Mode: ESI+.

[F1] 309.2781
strong (>30%): 95.0854 [C7H11+] 109.1010 [C8H13+] 121.1009 [C9H13+] 123.1165 [C9H15+] 135.0800 [C9H11O+] 151.1476 [C11H19+] 193.1216
medium (5-30%): 97.1010 [C7H13+] 113.0597 [C6H9O2+] 135.1163 [C10H15+] 137.0957 [C9H13O+] 137.1321 [C10H17+] 149.1320 [C11H17+] 163.1479 [C12H19+] 175.1112 221.1166 249.1841 277.1792
Result: Likely formula C20H36O2 ([M+H]+, ion C20H37O2+). Observed at 13.2 min.

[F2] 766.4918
strong (>30%): 103.0387 [C4H7O3+]
medium (5-30%): 121.0644 [C8H9O+] 147.0647 [C6H11O4+] 147.0799 [C10H11O+] 165.0905 [C10H13O2+] 233.1892 [C16H25O+] 277.2155 [C18H29O2+]
weak (<5%): 133.0855 [C6H13O3+] 235.1167 [C10H19O6+]
Result: Likely formula C38H68O14 ([M+NH4]+, ion C38H72NO14+). Observed at 15.2 min.
Structure candidates for C38H68O14 [M+NH4]+, most likely first: CCCCCCCCc1ccc(OCCOCCOCCOCCOCCOCCOCCOCCOCCOCCOCCOCC(=O)O)cc1, p=0.20; CC(C)(C)CC(C)(C)c1ccc(OCCOCCOCCOCCOCCOCCOCCOCCOCCOCCOCCOCC(=O)O)cc1 (in silico), p=0.13; not listed, p=0.67

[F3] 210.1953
strong (>30%): 138.1272 [C9H16N+ (C3H8N2 lost)] 153.1381 [C9H17N2+ (C3H7N lost)]
medium (5-30%): 98.0963 [C6H12N+] 113.1070 [C6H13N2+ (C6H11N lost)] 193.1690 [C12H21N2+ (NH3 lost)] 210.1962 [C12H24N3+ (precursor)]
weak (<5%): 96.0806 [C6H10N+] 150.0911
Result: Likely formula C12H23N3 ([M+H]+, ion C12H24N3+). Observed at 16.3 min.

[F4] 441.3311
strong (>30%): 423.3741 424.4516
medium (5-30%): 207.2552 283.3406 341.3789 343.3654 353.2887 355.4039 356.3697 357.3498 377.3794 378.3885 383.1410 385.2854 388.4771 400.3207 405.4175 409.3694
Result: Unassigned. Observed at 15.6 min.

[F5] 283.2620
strong (>30%): 95.0854 [C7H11+] 97.1011 [C7H13+] 109.1010 [C8H13+] 111.1166 [C8H15+] 123.1166 [C9H15+] 137.1321 [C10H17+] 151.1477 [C11H19+] 163.1478 283.2622 [C18H35O2+ (precursor)]
medium (5-30%): 99.0802 [C6H11O+] 107.0854 [C8H11+] 121.1009 [C9H13+] 135.1165 [C10H15+] 139.1114 [C9H15O+] 149.1319 [C11H17+] 177.1633 205.1947 [C15H25+ (C3H10O2 lost)] 247.2416 [C18H31+ (2 H2O lost)]
Result: Likely formula C18H34O2 ([M+H]+, ion C18H35O2+). Observed at 15.9 min.

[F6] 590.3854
strong (>30%): 103.0387 [C4H7O3+]
medium (5-30%): 121.0643 [C8H9O+] 147.0646 [C6H11O4+] 147.0799 [C10H11O+] 165.0904 [C10H13O2+] 209.1163 [C12H17O3+] 233.1891 [C16H25O+] 235.1168 [C10H19O6+] 277.2154 [C18H29O2+]
weak (<5%): 133.0854 [C6H13O3+]
Result: Likely formula C30H52O10 ([M+NH4]+, ion C30H56NO10+). Observed at 16.4 min.
Structure candidates for C30H52O10 [M+NH4]+, most likely first: CC(C)(C)CC(C)(C)c1ccc(OCCOCCOCCOCCOCCOCCOCCOCC(=O)O)cc1 (in silico), p=0.20; CCCCCCCCc1ccc(OCCOCCOCCOCCOCCOCCOCCOCC(=O)O)cc1, p=0.08; not listed, p=0.72

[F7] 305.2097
strong (>30%): 123.1165 [C9H15+]
medium (5-30%): 121.1008 [C9H13+] 147.1164 [C11H15+] 149.0592 [C9H9O2+] 165.1269 [C11H17O+] 305.2098 [C19H29O3+ (precursor)]
weak (<5%): 137.1320 [C10H17+] 149.0955 [C10H13O+] 212.2364
Result: The ion is C19H29O3+. Observed at 15.8 min.

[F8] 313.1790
strong (>30%): 135.0801 [C9H11O+] 191.1063 [C12H15O2+]
medium (5-30%): 107.0490 [C7H7O+] 163.0750 [C10H11O2+] 163.1114 [C11H15O+]
weak (<5%): 149.0594 [C9H9O2+] 295.1685 [C20H23O2+ (H2O lost)]
Result: The ion is C20H25O3+. Observed at 14.7 min.

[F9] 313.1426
strong (>30%): 91.0541 [C7H7+] 149.0229 [C8H5O3+]
medium (5-30%): 149.0591 [C9H9O2+]
weak (<5%): 149.0953 [C10H13O+]
Result: Likely formula C19H20O4 ([M+H]+, ion C19H21O4+). Likely class: Benzene and substituted derivatives. Observed at 13.6 min.

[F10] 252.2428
strong (>30%): 140.1429 [C9H18N+] 153.1381 [C9H17N2+ (C6H13N lost)]
medium (5-30%): 138.1272 [C9H16N+] 155.1538 [C9H19N2+ (C6H11N lost)] 180.1740 [C12H22N+ (C3H8N2 lost)] 195.1849 [C12H23N2+ (C3H7N lost)] 252.2459
weak (<5%): 98.0962 [C6H12N+]
Result: Likely formula C15H29N3 ([M+H]+, ion C15H30N3+). Observed at 14.2 min.

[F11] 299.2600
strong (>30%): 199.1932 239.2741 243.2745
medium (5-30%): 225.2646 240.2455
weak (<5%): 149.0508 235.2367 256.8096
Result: No annotation. Observed at 14.9 min.

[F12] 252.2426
strong (>30%): 140.1429 [C9H18N+] 153.1381 [C9H17N2+ (C6H13N lost)]
medium (5-30%): 138.1273 [C9H16N+] 180.1741 [C12H22N+ (C3H8N2 lost)] 195.1849 [C12H23N2+ (C3H7N lost)]
weak (<5%): 98.0962 [C6H12N+] 155.1539 [C9H19N2+ (C6H11N lost)]
Result: Likely formula C15H29N3 ([M+H]+, ion C15H30N3+). Observed at 15.4 min.

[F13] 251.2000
strong (>30%): 251.1996 [C16H27O2+ (precursor)]
medium (5-30%): 137.0958 [C9H13O+] 215.1790 [C16H23+ (2 H2O lost)] 233.1895 [C16H25O+ (H2O lost)]
weak (<5%): 95.0854 [C7H11+] 98.0963 113.0959 [C7H13O+] 121.1009 [C9H13+] 154.1223 155.1063 [C9H15O2+ (C7H12 lost)] 173.1322 [C13H17+ (C3H10O2 lost)] 175.1478 [C13H19+ (C3H8O2 lost)] 177.1274 [C12H17O+ (C4H10O lost)] 189.1634 [C14H21+ (C2H6O2 lost)] 191.1429 [C13H19O+ (C3H8O lost)] 191.1792 [C14H23+ (C2H4O2 lost)] 195.1378 [C12H19O2+ (C4H8 lost)] 233.1170
Result: Likely formula C16H26O2 ([M+H]+, ion C16H27O2+). Observed at 13.0 min.

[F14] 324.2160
strong (>30%): 95.0853 [C7H11+] 97.1004 [C7H13+] 109.1012 [C8H13+] 123.1161 [C9H15+] 135.1166 [C10H15+] 137.1320 [C10H17+] 189.1616 209.1163 [C12H17O3+] 267.1142 282.2794 296.2942
medium (5-30%): 107.0852 [C8H11+] 121.1003 [C9H13+] 127.1111 [C8H15O+] 137.0952 [C9H13O+] 268.1222 288.2071 306.2448
Result: The ion is C18H30NO4+. Observed at 14.2 min.

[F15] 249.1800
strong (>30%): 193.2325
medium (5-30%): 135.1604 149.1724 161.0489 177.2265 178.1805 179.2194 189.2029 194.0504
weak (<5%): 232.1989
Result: No confident match or formula. Observed at 13.2 min.

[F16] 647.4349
strong (>30%): 121.0644 [C8H9O+] 133.0855 [C6H13O3+] 147.0800 [C10H11O+] 233.1893 [C16H25O+] 277.2154 [C18H29O2+]
medium (5-30%): 131.0697 [C6H11O3+] 135.0801 [C9H11O+] 149.0956 [C10H13O+] 163.1110 [C11H15O+] 165.0904 [C10H13O2+] 177.1115 [C8H17O4+] 177.1267 [C12H17O+] 561.4346 [C31H61O8+ (C3H2O3 lost)]
weak (<5%): 119.0487 [C8H7O+] 191.1062 [C12H15O2+] 259.2049 [C18H27O+] 449.3080 [C23H45O8+]
Result: Likely formula C34H62O11 ([M+H]+, ion C34H63O11+). Observed at 14.0 min.
Structure candidates for C34H62O11 [M+H]+, most likely first: Oxtoxynol-10, CC(C)(C)CC(C)(C)c1ccc(OCCOCCOCCOCCOCCOCCOCCOCCOCCOCCO)cc1, p=0.45; CCCCCCCCc1ccc(OCCOCCOCCOCCOCCOCCOCCOCCOCCOCCO)cc1, p=0.10; CC(C)(C)CC(C)(C)c1ccccc1OCCOCCOCCOCCOCCOCCOCCOCCOCCOCCO, p=0.04; not listed, p=0.41

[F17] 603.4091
strong (>30%): 121.0645 [C8H9O+] 133.0856 [C6H13O3+] 165.0906 [C10H13O2+] 233.1895 [C16H25O+] 277.2158 [C18H29O2+]
medium (5-30%): 131.0699 147.0801 [C10H11O+] 149.0957 163.1114 177.1117 [C8H17O4+] 209.1168 [C12H17O3+] 259.2054
weak (<5%): 167.1060 191.1065
Result: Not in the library, but it fragments like Nonoxynol-9 (CCCCCCCCCc1ccc(OCCOCCOCCOCCOCCOCCOCCOCCOCCO)cc1) offset by -14.0157 = -CH2. Likely C32H58O10, observed as [M+H]+. Likely change: one CH2 fewer (demethylated form or lower homolog). The link is tentative. Observed at 14.2 min.

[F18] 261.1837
strong (>30%): 261.1843 [C17H25O2+ (precursor)]
medium (5-30%): 135.0800 [C9H11O+] 149.0593 [C9H9O2+] 177.0905 [C11H13O2+ (C6H12 lost)] 191.1062 [C12H15O2+ (C5H10 lost)] 205.1217 [C13H17O2+ (C4H8 lost)] 243.1736 [C17H23O+ (H2O lost)]
weak (<5%): 121.1007 [C9H13+] 139.0749 [C8H11O2+] 139.1111 [C9H15O+] 149.0957 [C10H13O+] 163.1112 [C11H15O+ (C6H10O lost)] 173.0956 [C12H13O+ (C5H12O lost)] 175.1115 [C12H15O+ (C5H10O lost)] 177.1270 [C12H17O+ (C5H8O lost)] 187.1112 [C13H15O+ (C4H10O lost)] 201.1267 [C14H17O+ (C3H8O lost)] 215.1425 [C15H19O+ (C2H6O lost)]
Result: Likely formula C17H24O2 ([M+H]+, ion C17H25O2+). Observed at 16.3 min.

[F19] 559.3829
strong (>30%): 121.0646 [C8H9O+] 133.0856 [C6H13O3+] 165.0906 [C10H13O2+] 233.1895 [C16H25O+] 277.2158 [C18H29O2+]
medium (5-30%): 147.0801 [C10H11O+] 149.0958 177.1117 [C8H17O4+] 191.1061 209.1168 [C12H17O3+]
weak (<5%): 131.0702 163.1114 259.2049
Result: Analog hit: Nonoxynol-9 | CCCCCCCCCc1ccc(OCCOCCOCCOCCOCCOCCOCCOCCOCCO)cc1 | [M+H]+ | delta -58.0419 | -C3H6O. That gives C30H54O9 ([M+H]+). The scaffold is a hypothesis. Observed at 14.4 min.

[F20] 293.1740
strong (>30%): 149.0593 [C9H9O2+] 293.1736 [C17H25O4+ (precursor)]
medium (5-30%): 109.1009 [C8H13+]
weak (<5%): 121.0280 [C7H5O2+] 237.1107 [C13H17O4+ (C4H8 lost)] 275.1990
Result: The ion is C17H25O4+. Observed at 13.3 min.

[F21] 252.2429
strong (>30%): 140.1430 [C9H18N+] 153.1382 [C9H17N2+ (C6H13N lost)]
medium (5-30%): 98.0963 [C6H12N+] 138.1273 [C9H16N+] 180.1742 [C12H22N+ (C3H8N2 lost)] 195.1850 [C12H23N2+ (C3H7N lost)] 252.2462
Result: Likely formula C15H29N3 ([M+H]+, ion C15H30N3+). Observed at 12.6 min.

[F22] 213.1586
strong (>30%): 98.0962 [C6H12N+] 112.1118 [C7H14N+] 153.1381 [C9H17N2+ (C2H4O2 lost)] 213.1590 [C11H21N2O2+ (precursor)]
medium (5-30%): 96.0806 [C6H10N+] 138.1272 [C9H16N+ (C2H5NO2 lost)]
Result: Likely formula C11H20N2O2 ([M+H]+, ion C11H21N2O2+). Observed at 16.3 min.

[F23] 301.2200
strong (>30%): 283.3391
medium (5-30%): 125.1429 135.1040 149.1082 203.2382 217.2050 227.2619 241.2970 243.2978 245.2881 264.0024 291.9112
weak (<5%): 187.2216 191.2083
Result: Unknown. Observed at 16.5 min.

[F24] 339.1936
strong (>30%): 217.1217 [C14H17O2+]
medium (5-30%): 109.1009 [C8H13+] 189.0905 [C12H13O2+] 321.2776
weak (<5%): 123.1164 [C9H15+] 151.1476 [C11H19+]
Result: Likely formula C22H26O3 ([M+H]+, ion C22H27O3+). Observed at 16.0 min.

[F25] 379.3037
strong (>30%): 133.0855 [C6H13O3+]
medium (5-30%): 109.1009 [C8H13+] 123.1163 [C9H15+] 151.0961 [C6H15O4+] 177.1115 [C8H17O4+] 195.1221 [C8H19O5+] 239.1482 [C10H23O6+]
weak (<5%): 267.1926
Result: Likely formula C20H42O6 ([M+H]+, ion C20H43O6+). Likely class: Organooxygen compounds. Observed at 15.1 min.
Structure candidates for C20H42O6 [M+H]+, most likely first: 2-[2-[2-[2-(2-decoxyethoxy)ethoxy]ethoxy]ethoxy]ethanol, CCCCCCCCCCOCCOCCOCCOCCOCCO, p=0.38; CCCCCCC(C)CCOCCOCCOCCOCCOCCO, p=0.03; not listed, p=0.59

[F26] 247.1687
strong (>30%): 177.0907 [C11H13O2+ (C5H10 lost)] 247.1689 [C16H23O2+ (precursor)]
medium (5-30%): 149.0595 [C9H9O2+ (C7H14 lost)] 191.1064 [C12H15O2+ (C4H8 lost)] 201.1271 [C14H17O+ (C2H6O lost)] 203.1426 [C14H19O+ (C2H4O lost)] 229.1584 [C16H21O+ (H2O lost)]
weak (<5%): 125.0959 [C8H13O+] 149.0959 [C10H13O+ (C6H10O lost)] 173.0957 [C12H13O+ (C4H10O lost)] 175.1116 [C12H15O+ (C4H8O lost)]
Result: The ion is C16H23O2+. Observed at 12.8 min.

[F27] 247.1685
strong (>30%): 229.1582 [C16H21O+ (H2O lost)] 247.1687 [C16H23O2+ (precursor)]
medium (5-30%): 125.0958 [C8H13O+] 135.0801 [C9H11O+] 149.0594 [C9H9O2+ (C7H14 lost)] 149.0957 [C10H13O+ (C6H10O lost)] 159.0801 [C11H11O+ (C5H12O lost)] 163.1114 [C11H15O+ (C5H8O lost)] 173.0957 [C12H13O+ (C4H10O lost)] 175.1114 [C12H15O+ (C4H8O lost)] 177.0906 [C11H13O2+ (C5H10 lost)] 187.1114 [C13H15O+ (C3H8O lost)] 191.1063 [C12H15O2+ (C4H8 lost)] 200.1190 [C14H16O+•] 201.1270 [C14H17O+ (C2H6O lost)]
weak (<5%): 107.0854 [C8H11+] 147.0801 [C10H11O+] 203.1425 [C14H19O+ (C2H4O lost)]
Result: Likely formula C16H22O2 ([M+H]+, ion C16H23O2+). Observed at 15.7 min.

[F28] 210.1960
strong (>30%): 138.1272 [C9H16N+ (C3H8N2 lost)] 153.1381 [C9H17N2+ (C3H7N lost)]
medium (5-30%): 98.0963 [C6H12N+] 113.1069 [C6H13N2+ (C6H11N lost)] 148.1119 193.1693 [C12H21N2+ (NH3 lost)] 210.1957 [C12H24N3+ (precursor)]
Result: Likely formula C12H23N3 ([M+H]+, ion C12H24N3+). Observed at 13.9 min.

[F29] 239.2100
strong (>30%): 182.1535 [C11H20NO+ (C3H7N lost)] 239.2126 [C14H27N2O+ (precursor)]
medium (5-30%): 98.0963 [C6H12N+] 124.1118 [C8H14N+] 125.0959 [C8H13O+] 126.1275 [C8H16N+] 138.1274 [C9H16N+] 139.1115 [C9H15O+] 164.1431 [C11H18N+ (C3H9NO lost)] 196.1692 [C12H22NO+ (C2H5N lost)] 221.2018 222.1847 [C14H24NO+ (NH3 lost)]
weak (<5%): 95.0854 [C7H11+] 109.1010 [C8H13+] 123.1167 [C9H15+] 137.1322 [C10H17+] 165.1271 [C11H17O+ (C3H10N2 lost)] 178.1587 [C12H20N+ (C2H7NO lost)]
Result: The ion is C14H27N2O+. Observed at 16.0 min.

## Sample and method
Sample origin: Homo sapiens
MS platform: LTQ Orbitrap Velos
Preparation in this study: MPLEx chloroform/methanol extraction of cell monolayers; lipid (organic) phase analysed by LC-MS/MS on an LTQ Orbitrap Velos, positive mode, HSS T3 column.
This injection: method: lipidomics LC-MS/MS positive mode, HSS T3 column, LTQ Orbitrap Velos; treatment: icMERS-CoV infection; time: 36 h; material: primary human airway epithelial cells
Dataset: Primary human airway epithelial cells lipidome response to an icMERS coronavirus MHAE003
